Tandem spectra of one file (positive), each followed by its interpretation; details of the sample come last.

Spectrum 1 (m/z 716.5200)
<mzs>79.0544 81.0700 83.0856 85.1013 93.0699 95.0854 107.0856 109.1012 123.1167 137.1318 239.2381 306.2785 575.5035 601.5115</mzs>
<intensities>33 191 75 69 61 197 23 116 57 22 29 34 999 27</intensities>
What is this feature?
[M+H]+ of PE 34:2, C39H74NO8P (rule-based lipid annotation). Observed at 7.8 min.

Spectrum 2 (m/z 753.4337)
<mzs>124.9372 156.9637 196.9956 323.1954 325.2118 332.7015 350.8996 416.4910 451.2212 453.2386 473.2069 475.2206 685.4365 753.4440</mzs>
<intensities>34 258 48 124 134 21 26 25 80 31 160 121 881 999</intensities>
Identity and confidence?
Unknown. Observed at 7.7 min.

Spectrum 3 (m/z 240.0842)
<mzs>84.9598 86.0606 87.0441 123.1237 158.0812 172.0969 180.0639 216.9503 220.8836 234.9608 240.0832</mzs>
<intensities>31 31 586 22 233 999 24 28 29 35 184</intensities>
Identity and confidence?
Ion formula C9H15NNaO5+; adduct and structure open. Another ion of the same compound would help confirm this. Confidence 0.93. Observed at 7.8 min.

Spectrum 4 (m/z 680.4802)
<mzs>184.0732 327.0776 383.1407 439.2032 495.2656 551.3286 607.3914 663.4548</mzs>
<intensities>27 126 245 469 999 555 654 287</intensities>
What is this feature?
Tris(2,4-di-tert-butylphenyl)phosphate, CC(C)(C)c1ccc(OP(=O)(Oc2ccc(C(C)(C)C)cc2C(C)(C)C)Oc2ccc(C(C)(C)C)cc2C(C)(C)C)c(C(C)(C)C)c1 or a close isomer (C42H63O4P, [M+NH4]+). Confidence 0.92. Observed at 7.7 min.
Structure candidates for C42H63O4P [M+NH4]+, most likely first: Tris(2,4-di-tert-butylphenyl)phosphate, CC(C)(C)c1ccc(OP(=O)(Oc2ccc(C(C)(C)C)cc2C(C)(C)C)Oc2ccc(C(C)(C)C)cc2C(C)(C)C)c(C(C)(C)C)c1 42%; something else 58%

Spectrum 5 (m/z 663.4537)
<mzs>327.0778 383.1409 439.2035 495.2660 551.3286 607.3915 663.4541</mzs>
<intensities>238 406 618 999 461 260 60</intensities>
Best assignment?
C42H63O4P, seen as [M+H]+. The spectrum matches Tris(2,4-di-tert-butylphenyl)phosphate, CC(C)(C)c1ccc(OP(=O)(Oc2ccc(C(C)(C)C)cc2C(C)(C)C)Oc2ccc(C(C)(C)C)cc2C(C)(C)C)c(C(C)(C)C)c1 (MSI level 2). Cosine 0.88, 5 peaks. Observed at 7.6 min.

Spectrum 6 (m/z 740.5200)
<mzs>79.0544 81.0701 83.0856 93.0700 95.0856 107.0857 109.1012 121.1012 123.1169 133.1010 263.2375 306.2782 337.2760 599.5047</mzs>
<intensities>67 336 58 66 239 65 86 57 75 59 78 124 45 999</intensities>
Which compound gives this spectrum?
phosphatidylethanolamine; PE 36:4; C41H74NO8P; [M+H]+. Observed at 7.6 min.

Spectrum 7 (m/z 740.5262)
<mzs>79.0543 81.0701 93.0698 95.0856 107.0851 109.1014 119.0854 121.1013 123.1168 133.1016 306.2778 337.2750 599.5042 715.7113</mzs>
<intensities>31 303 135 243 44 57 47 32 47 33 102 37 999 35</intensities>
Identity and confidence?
Level 3: PE 36:4 | C41H74NO8P | [M+H]+. Observed at 7.6 min.

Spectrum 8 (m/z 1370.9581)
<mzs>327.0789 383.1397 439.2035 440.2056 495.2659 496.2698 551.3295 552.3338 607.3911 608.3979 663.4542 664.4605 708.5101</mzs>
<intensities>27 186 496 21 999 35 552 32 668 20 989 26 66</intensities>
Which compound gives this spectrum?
No annotation. Observed at 7.6 min.

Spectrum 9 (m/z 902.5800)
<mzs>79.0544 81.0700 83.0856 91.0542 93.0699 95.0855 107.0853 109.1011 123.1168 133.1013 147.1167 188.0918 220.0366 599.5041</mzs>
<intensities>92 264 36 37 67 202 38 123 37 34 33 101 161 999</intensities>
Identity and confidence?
Ion C47H85NO13P+, likely [M+H]+ of C47H84NO13P; structure open. Confidence 0.98. Observed at 7.7 min.
Structure candidates for C47H84NO13P [M+H]+, most likely first: CCCCCC=CCC=CCCCCCCCC(=O)OCC(COP(=O)(O)OCCNCC1(O)OCC(O)C(O)C1O)OC(=O)CCCCCCCC=CCC=CCCCCC (in silico) 16%; something else 84%

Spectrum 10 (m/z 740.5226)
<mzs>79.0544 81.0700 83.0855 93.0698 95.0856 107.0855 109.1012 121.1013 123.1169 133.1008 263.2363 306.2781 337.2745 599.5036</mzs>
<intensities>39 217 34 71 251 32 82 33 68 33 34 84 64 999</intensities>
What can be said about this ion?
Level 3: PE 36:4 | C41H74NO8P | [M+H]+. Observed at 7.8 min.

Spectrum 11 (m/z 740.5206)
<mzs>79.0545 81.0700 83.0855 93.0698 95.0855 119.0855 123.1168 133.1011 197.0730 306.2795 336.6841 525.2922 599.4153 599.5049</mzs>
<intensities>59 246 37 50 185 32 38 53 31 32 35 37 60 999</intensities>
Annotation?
phosphatidylethanolamine; PE 36:4; C41H74NO8P; [M+H]+. Observed at 7.8 min.

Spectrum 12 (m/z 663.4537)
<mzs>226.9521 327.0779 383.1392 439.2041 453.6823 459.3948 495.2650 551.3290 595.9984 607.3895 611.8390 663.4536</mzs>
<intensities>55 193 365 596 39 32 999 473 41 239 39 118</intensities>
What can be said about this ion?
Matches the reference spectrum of Tris(2,4-di-tert-butylphenyl)phosphate. Formula C42H63O4P, ion [M+H]+, structure CC(C)(C)c1cc(C(C)(C)C)ccc1OP(=O)(Oc1ccc(C(C)(C)C)cc1C(C)(C)C)Oc1ccc(C(C)(C)C)cc1C(C)(C)C. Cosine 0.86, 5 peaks. Co-elutes with scan 8, which gives this ion as a fragment: possibly formed in the source. Observed at 7.7 min.

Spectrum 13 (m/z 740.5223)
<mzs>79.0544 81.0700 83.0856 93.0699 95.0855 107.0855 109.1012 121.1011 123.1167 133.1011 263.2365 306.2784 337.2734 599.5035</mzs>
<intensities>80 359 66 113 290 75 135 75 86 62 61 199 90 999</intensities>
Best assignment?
phosphatidylethanolamine; PE 36:4; C41H74NO8P; [M+H]+. Observed at 7.7 min.

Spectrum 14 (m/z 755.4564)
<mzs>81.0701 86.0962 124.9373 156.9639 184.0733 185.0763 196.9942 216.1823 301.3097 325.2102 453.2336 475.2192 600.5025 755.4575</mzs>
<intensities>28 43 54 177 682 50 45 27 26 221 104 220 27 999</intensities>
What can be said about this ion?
No confident match or formula. Observed at 7.7 min.

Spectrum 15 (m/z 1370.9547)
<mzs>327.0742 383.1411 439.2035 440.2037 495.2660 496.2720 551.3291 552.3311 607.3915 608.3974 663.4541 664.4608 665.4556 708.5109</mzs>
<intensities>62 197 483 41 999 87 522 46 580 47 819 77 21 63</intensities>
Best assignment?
Unknown. Observed at 7.6 min.

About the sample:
Organism: Zea mays, Bacillus subtilis
Mass spectrometer: Q-Exactive
Preparation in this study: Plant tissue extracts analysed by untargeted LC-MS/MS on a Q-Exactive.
Material: root
Time: time point T1
Dataset: Corn Time Laps II
